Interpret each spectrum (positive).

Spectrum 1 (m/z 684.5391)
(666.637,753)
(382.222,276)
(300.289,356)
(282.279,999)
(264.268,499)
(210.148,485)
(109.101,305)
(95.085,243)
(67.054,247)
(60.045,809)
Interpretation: [M+H]+ of HexCer 18:1;O2/15:1, C39H73NO8 (rule-based lipid annotation). Elutes at 590 s.
Annotated peaks: 60.045 = C2H6NO+; 67.054 = C5H7+; 95.085 = C7H11+; 109.101 = C8H13+; 210.148 = C12H20NO2+; 264.268 = C18H34N+; 282.279 = C18H36NO+; 300.289 = C18H38NO2+

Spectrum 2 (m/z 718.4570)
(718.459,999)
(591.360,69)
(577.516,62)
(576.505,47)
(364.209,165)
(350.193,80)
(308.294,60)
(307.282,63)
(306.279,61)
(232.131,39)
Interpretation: Ion C37H65N3NaO9+, likely [M+Na]+ of C37H65N3O9; structure open. Elutes at 499 s.
Annotated peaks: 232.131 = C12H19NNaO2+; 306.279 = C20H36NO+; 308.294 = C20H38NO+; 350.193 = C17H29NNaO5+; 364.209 = C18H31NNaO5+; 591.360 = C30H52N2NaO8+ (C7H13NO lost); 718.459 = C37H65N3NaO9+ precursor

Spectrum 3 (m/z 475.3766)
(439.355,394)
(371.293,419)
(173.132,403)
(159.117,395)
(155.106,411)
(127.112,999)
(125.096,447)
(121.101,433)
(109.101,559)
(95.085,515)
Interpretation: Ion formula C30H51O4+; adduct and structure open. Class: Prenol lipids. Elutes at 477 s.
Annotated peaks: 95.085 = C7H11+; 109.101 = C8H13+; 121.101 = C9H13+; 125.096 = C8H13O+; 127.112 = C8H15O+; 155.106 = C9H15O2+; 159.117 = C12H15+; 173.132 = C13H17+; 371.293 = C25H39O2+ (C5H12O2 lost); 439.355 = C30H47O2+ (2 H2O lost)

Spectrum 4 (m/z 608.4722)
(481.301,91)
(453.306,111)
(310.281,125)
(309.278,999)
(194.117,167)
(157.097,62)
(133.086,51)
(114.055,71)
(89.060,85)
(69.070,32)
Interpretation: Ion C32H66NO9+, likely [M+NH4]+ of C32H62O9; structure open. Elutes at 511 s.
Annotated peaks: 194.117 = C11H16NO2+; 309.278 = C20H37O2+; 453.306 = C22H45O9+ (C10H21N lost)
Chance of each structure for C32H62O9 [M+NH4]+: CCCCCCCCC=CCCCCCCCC(=O)OCCOCCOCCOCCOCCOCCOCCO (in silico) (18%); none of these (82%)

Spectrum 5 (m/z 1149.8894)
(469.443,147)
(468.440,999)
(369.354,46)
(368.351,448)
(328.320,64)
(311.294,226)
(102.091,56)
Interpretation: Unassigned. Elutes at 486 s.

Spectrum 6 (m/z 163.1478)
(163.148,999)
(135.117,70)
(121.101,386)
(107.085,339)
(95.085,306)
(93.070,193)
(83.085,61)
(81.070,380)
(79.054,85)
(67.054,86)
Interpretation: Ion formula C12H19+; adduct and structure open. Elutes at 507 s.
Annotated peaks: 67.054 = C5H7+ (C7H12 lost); 79.054 = C6H7+ (C6H12 lost); 81.070 = C6H9+ (C6H10 lost); 83.085 = C6H11+ (C6H8 lost); 93.070 = C7H9+ (C5H10 lost); 95.085 = C7H11+ (C5H8 lost); 107.085 = C8H11+ (C4H8 lost); 121.101 = C9H13+ (C3H6 lost); 135.117 = C10H15+ (C2H4 lost); 163.148 = C12H19+ precursor

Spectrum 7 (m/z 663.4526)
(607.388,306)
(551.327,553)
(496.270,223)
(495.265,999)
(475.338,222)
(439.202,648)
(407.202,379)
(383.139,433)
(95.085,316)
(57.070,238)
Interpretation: Ion formula C42H64O4P+; adduct and structure open. Elutes at 562 s.
Annotated peaks: 57.070 = C4H9+; 95.085 = C7H11+; 383.139 = C22H24O4P+; 439.202 = C26H32O4P+; 495.265 = C30H40O4P+ (C12H24 lost); 551.327 = C34H48O4P+ (C8H16 lost)
Chance of each structure for C42H63O4P [M+H]+: Tris(2,4-di-tert-butylphenyl)phosphate, CC(C)(C)c1ccc(OP(=O)(Oc2ccc(C(C)(C)C)cc2C(C)(C)C)Oc2ccc(C(C)(C)C)cc2C(C)(C)C)c(C(C)(C)C)c1 (20%); tris(2,6-ditert-butylphenyl) phosphate, CC(C)(C)c1cccc(C(C)(C)C)c1OP(=O)(Oc1c(C(C)(C)C)cccc1C(C)(C)C)Oc1c(C(C)(C)C)cccc1C(C)(C)C (7%); tris(2,5-ditert-butylphenyl) phosphate, CC(C)(C)c1ccc(C(C)(C)C)c(OP(=O)(Oc2cc(C(C)(C)C)ccc2C(C)(C)C)Oc2cc(C(C)(C)C)ccc2C(C)(C)C)c1 (4%); CC(C)(C)c1cc(OP(=O)(Oc2ccc(C(C)(C)C)cc2C(C)(C)C)Oc2ccc(C(C)(C)C)cc2C(C)(C)C)cc(C(C)(C)C)c1 (3%); none of these (66%)

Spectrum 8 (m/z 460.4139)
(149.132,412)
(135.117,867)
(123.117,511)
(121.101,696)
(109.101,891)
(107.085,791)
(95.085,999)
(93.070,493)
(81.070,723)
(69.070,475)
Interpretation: Ion C30H54NO2+, likely [M+NH4]+ of C30H50O2; structure open. Elutes at 577 s.
Annotated peaks: 69.070 = C5H9+; 81.070 = C6H9+; 93.070 = C7H9+; 95.085 = C7H11+; 107.085 = C8H11+; 109.101 = C8H13+; 121.101 = C9H13+; 123.117 = C9H15+; 135.117 = C10H15+; 149.132 = C11H17+
Chance of each structure for C30H50O2 [M+NH4]+: diepoxysqualene, CC(=CCCC=C(C)CCC=C(C)CCC1OC1(C)C)CCC=C(C)CCC1OC1(C)C (20%); CC(=CCCC=C(C)CCC1OC1(C)C)CCC=C(C)CCC=C(C)CCC1OC1(C)C (3%); none of these (77%)

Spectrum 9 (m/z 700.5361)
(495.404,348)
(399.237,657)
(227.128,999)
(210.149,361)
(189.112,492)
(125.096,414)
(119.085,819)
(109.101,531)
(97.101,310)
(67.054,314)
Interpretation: Ion formula C39H74NO9+; adduct and structure open. Class: Glycerolipids. Elutes at 592 s.
Annotated peaks: 67.054 = C5H7+; 97.101 = C7H13+; 109.101 = C8H13+; 119.085 = C9H11+; 125.096 = C8H13O+; 189.112 = C9H17O4+; 210.149 = C12H20NO2+; 227.128 = C12H19O4+; 399.237 = C21H35O7+; 495.404 = C30H55O5+

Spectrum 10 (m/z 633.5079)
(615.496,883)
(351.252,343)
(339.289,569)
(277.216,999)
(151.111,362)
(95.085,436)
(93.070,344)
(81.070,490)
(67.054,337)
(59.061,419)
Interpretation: Ion formula C39H69O6+; adduct and structure open. Class: Glycerolipids. Elutes at 621 s.
Annotated peaks: 67.054 = C5H7+; 81.070 = C6H9+; 93.070 = C7H9+; 95.085 = C7H11+; 151.111 = C10H15O+; 277.216 = C18H29O2+; 339.289 = C21H39O3+; 351.252 = C21H35O4+; 615.496 = C39H67O5+ (H2O lost)

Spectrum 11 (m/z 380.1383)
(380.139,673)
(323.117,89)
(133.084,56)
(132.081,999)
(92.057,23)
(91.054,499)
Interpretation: Ion formula C24H18N3O2+; adduct and structure open. Class: Pyrimidodiazepines. Elutes at 688 s.
Annotated peaks: 91.054 = C7H7+; 132.081 = C9H10N+; 323.117 = C22H15N2O+ (C2H3NO lost); 380.139 = C24H18N3O2+ precursor

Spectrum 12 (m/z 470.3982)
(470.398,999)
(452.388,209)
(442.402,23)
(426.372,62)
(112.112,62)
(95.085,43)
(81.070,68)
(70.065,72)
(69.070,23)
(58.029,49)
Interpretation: Ion formula C31H52NO2+; adduct and structure open. Elutes at 635 s.
Annotated peaks: 58.029 = C2H4NO+; 69.070 = C5H9+; 70.065 = C4H8N+; 81.070 = C6H9+; 95.085 = C7H11+; 112.112 = C7H14N+; 426.372 = C29H48NO+ (C2H4O lost); 452.388 = C31H50NO+ (H2O lost); 470.398 = C31H52NO2+ precursor

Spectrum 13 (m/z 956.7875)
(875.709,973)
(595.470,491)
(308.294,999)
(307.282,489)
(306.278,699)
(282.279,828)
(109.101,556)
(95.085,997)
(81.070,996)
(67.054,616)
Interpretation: Ion formula C57H107NNaO8+; adduct and structure open. Another ion of the same compound would help confirm this. Elutes at 723 s.
Annotated peaks: 67.054 = C5H7+; 81.070 = C6H9+; 95.085 = C7H11+; 109.101 = C8H13+; 282.279 = C18H36NO+; 306.278 = C20H36NO+; 308.294 = C20H38NO+; 595.470 = C37H64NaO4+

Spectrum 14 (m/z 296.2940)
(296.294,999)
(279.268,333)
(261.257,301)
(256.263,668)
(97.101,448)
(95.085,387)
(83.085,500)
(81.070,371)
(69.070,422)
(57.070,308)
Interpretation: Level 3: related to FA 22:1 amide, with -C3H6 (-42.0470 Da). (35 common, 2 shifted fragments) So [M+H]+ of C19H37NO. Likely change: C3H6 fewer (shorter chain). The scaffold is a hypothesis. Elutes at 503 s.
Annotated peaks: 57.070 = C4H9+; 69.070 = C5H9+; 81.070 = C6H9+; 83.085 = C6H11+; 95.085 = C7H11+; 97.101 = C7H13+ (C12H25NO lost); 261.257 = C19H33+ (H2O + NH3 lost); 279.268 = C19H35O+ (NH3 lost); 296.294 = C19H38NO+ precursor

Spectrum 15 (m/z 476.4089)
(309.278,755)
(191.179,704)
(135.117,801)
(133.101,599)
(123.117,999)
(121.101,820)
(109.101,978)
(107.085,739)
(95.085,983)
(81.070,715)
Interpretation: Ion C30H54NO3+, likely [M+NH4]+ of C30H50O3; structure open. Class: Prenol lipids. Elutes at 521 s.
Annotated peaks: 81.070 = C6H9+; 95.085 = C7H11+; 107.085 = C8H11+; 109.101 = C8H13+; 121.101 = C9H13+; 123.117 = C9H15+; 133.101 = C10H13+; 135.117 = C10H15+; 191.179 = C14H23+; 309.278 = C20H37O2+ (C10H17NO lost)

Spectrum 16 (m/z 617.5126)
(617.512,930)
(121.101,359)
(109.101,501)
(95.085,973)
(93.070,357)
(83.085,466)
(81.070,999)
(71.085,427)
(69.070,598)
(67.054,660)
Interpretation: Best ion formula, uncertain: C39H69O5+. Elutes at 636 s.
Annotated peaks: 67.054 = C5H7+; 69.070 = C5H9+; 71.085 = C5H11+; 81.070 = C6H9+; 83.085 = C6H11+; 93.070 = C7H9+; 95.085 = C7H11+; 109.101 = C8H13+; 121.101 = C9H13+; 617.512 = C39H69O5+ precursor

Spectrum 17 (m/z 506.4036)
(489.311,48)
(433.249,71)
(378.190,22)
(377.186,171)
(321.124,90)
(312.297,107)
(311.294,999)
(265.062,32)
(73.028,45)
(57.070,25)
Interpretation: Ion C27H56NO7+, likely [M+NH4]+ of C27H52O7; structure open. Elutes at 564 s.
Annotated peaks: 73.028 = C3H5O2+; 311.294 = C20H39O2+ (C7H17NO5 lost)
Chance of each structure for C27H52O7 [M+NH4]+: CCCCCCCCCCCCCCCCCC(=O)OCCOCCOCCOCCC(=O)O (37%); CCCCCCCCCCCCCCCCCC(=O)OCCOCCOCCOCC(=O)OC (19%); none of these (44%)

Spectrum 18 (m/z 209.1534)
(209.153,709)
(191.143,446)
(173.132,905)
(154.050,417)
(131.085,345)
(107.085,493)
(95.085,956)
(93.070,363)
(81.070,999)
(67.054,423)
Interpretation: Ion formula C13H21O2+; adduct and structure open. Elutes at 501 s.
Annotated peaks: 67.054 = C5H7+ (C8H14O2 lost); 81.070 = C6H9+ (C7H12O2 lost); 93.070 = C7H9+ (C6H12O2 lost); 95.085 = C7H11+ (C6H10O2 lost); 107.085 = C8H11+ (C5H10O2 lost); 131.085 = C10H11+ (C3H10O2 lost); 173.132 = C13H17+ (2 H2O lost); 191.143 = C13H19O+ (H2O lost); 209.153 = C13H21O2+ precursor

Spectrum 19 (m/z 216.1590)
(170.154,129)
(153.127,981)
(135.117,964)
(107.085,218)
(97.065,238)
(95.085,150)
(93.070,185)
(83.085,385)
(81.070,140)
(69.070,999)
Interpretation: Ion C11H22NO3+, likely [M+NH4]+ of C11H18O3; structure open. Elutes at 473 s.
Annotated peaks: 69.070 = C5H9+ (C6H13NO3 lost); 81.070 = C6H9+ (C5H13NO3 lost); 83.085 = C6H11+ (C5H11NO3 lost); 93.070 = C7H9+ (C4H13NO3 lost); 95.085 = C7H11+ (C4H11NO3 lost); 97.065 = C6H9O+ (C5H13NO2 lost); 107.085 = C8H11+ (C3H11NO3 lost); 135.117 = C10H15+ (CH7NO3 lost); 153.127 = C10H17O+ (CH5NO2 lost); 170.154 = C10H20NO+ (CH2O2 lost)

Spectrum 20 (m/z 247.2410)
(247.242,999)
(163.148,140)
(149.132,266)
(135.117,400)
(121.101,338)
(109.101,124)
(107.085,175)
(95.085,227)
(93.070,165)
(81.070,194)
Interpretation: Ion formula C18H31+; adduct and structure open. Elutes at 483 s.
Annotated peaks: 81.070 = C6H9+ (C12H22 lost); 93.070 = C7H9+ (C11H22 lost); 95.085 = C7H11+ (C11H20 lost); 107.085 = C8H11+ (C10H20 lost); 109.101 = C8H13+ (C10H18 lost); 121.101 = C9H13+ (C9H18 lost); 135.117 = C10H15+ (C8H16 lost); 149.132 = C11H17+ (C7H14 lost); 163.148 = C12H19+ (C6H12 lost); 247.242 = C18H31+ precursor

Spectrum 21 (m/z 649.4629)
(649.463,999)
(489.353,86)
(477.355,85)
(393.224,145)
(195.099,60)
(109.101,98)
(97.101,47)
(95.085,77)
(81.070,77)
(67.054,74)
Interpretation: Ion C36H66NaO8+, likely [M+Na]+ of C36H66O8; structure open. Elutes at 576 s.
Annotated peaks: 67.054 = C5H7+; 81.070 = C6H9+; 95.085 = C7H11+; 97.101 = C7H13+; 109.101 = C8H13+; 195.099 = C9H16NaO3+; 393.224 = C20H34NaO6+; 477.355 = C27H50NaO5+ (C9H16O3 lost); 489.353 = C28H50NaO5+ (C8H16O3 lost); 649.463 = C36H66NaO8+ precursor

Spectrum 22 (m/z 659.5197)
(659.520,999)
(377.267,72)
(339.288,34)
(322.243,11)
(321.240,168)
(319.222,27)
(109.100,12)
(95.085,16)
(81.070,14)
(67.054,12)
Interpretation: Ion C39H72NaO6+, likely [M+Na]+ of C39H72O6; structure open. Elutes at 669 s.
Annotated peaks: 67.054 = C5H7+; 81.070 = C6H9+; 95.085 = C7H11+; 109.100 = C8H13+; 321.240 = C18H34NaO3+; 339.288 = C21H39O3+; 659.520 = C39H72NaO6+ precursor
Chance of each structure for C39H72O6 [M+Na]+: CCCCCCC(O)CC=CCCCCCCCC(=O)OCCCOC(=O)CCCCCCCC=CCC(O)CCCCCC (11%); CCCCCCCCC1OC1CCCCCCCC(=O)OCC(C)OC(=O)CCCCCCCC1OC1CCCCCCCC (5%); none of these (84%)

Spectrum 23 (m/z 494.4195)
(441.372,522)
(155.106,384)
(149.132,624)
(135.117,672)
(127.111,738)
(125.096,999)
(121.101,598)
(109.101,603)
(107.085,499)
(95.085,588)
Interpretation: Ion formula C30H56NO4+; adduct and structure open. Class: Prenol lipids. Elutes at 478 s.
Annotated peaks: 95.085 = C7H11+; 107.085 = C8H11+; 109.101 = C8H13+; 121.101 = C9H13+; 125.096 = C8H13O+; 127.111 = C8H15O+; 135.117 = C10H15+; 149.132 = C11H17+; 155.106 = C9H15O2+; 441.372 = C30H49O2+ (2 H2O + NH3 lost)

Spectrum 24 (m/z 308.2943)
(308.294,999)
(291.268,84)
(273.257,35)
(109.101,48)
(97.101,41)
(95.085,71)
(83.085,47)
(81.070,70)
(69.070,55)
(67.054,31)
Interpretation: Ion formula C20H38NO+; adduct and structure open. Elutes at 496 s.
Annotated peaks: 67.054 = C5H7+; 69.070 = C5H9+; 81.070 = C6H9+; 83.085 = C6H11+; 95.085 = C7H11+; 97.101 = C7H13+; 109.101 = C8H13+ (C12H25NO lost); 273.257 = C20H33+ (H2O + NH3 lost); 291.268 = C20H35O+ (NH3 lost); 308.294 = C20H38NO+ precursor

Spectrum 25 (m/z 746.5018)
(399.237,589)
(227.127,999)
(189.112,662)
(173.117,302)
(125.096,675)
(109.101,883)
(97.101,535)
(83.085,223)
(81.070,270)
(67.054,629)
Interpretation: Ion C39H72NO12+, likely [M+NH4]+ of C39H68O12; structure open. Elutes at 537 s.
Annotated peaks: 67.054 = C5H7+; 81.070 = C6H9+; 83.085 = C6H11+; 97.101 = C7H13+; 109.101 = C8H13+; 125.096 = C8H13O+; 173.117 = C9H17O3+; 189.112 = C9H17O4+; 227.127 = C12H19O4+; 399.237 = C21H35O7+

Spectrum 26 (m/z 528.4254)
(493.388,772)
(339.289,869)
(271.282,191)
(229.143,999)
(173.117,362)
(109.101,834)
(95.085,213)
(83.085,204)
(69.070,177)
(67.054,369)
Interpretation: Ion C30H58NO6+, likely [M+NH4]+ of C30H54O6; structure open. Elutes at 553 s.
Annotated peaks: 67.054 = C5H7+; 69.070 = C5H9+; 83.085 = C6H11+; 95.085 = C7H11+; 109.101 = C8H13+; 173.117 = C9H17O3+; 229.143 = C12H21O4+; 339.289 = C21H39O3+ (C9H19NO3 lost); 493.388 = C30H53O5+ (H2O + NH3 lost)

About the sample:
Organism: Alternaria
Instrument: Q Exactive
Sample: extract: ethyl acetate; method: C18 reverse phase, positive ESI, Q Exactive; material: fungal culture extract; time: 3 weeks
Project: Chemical and Genetic Fungal Diversity
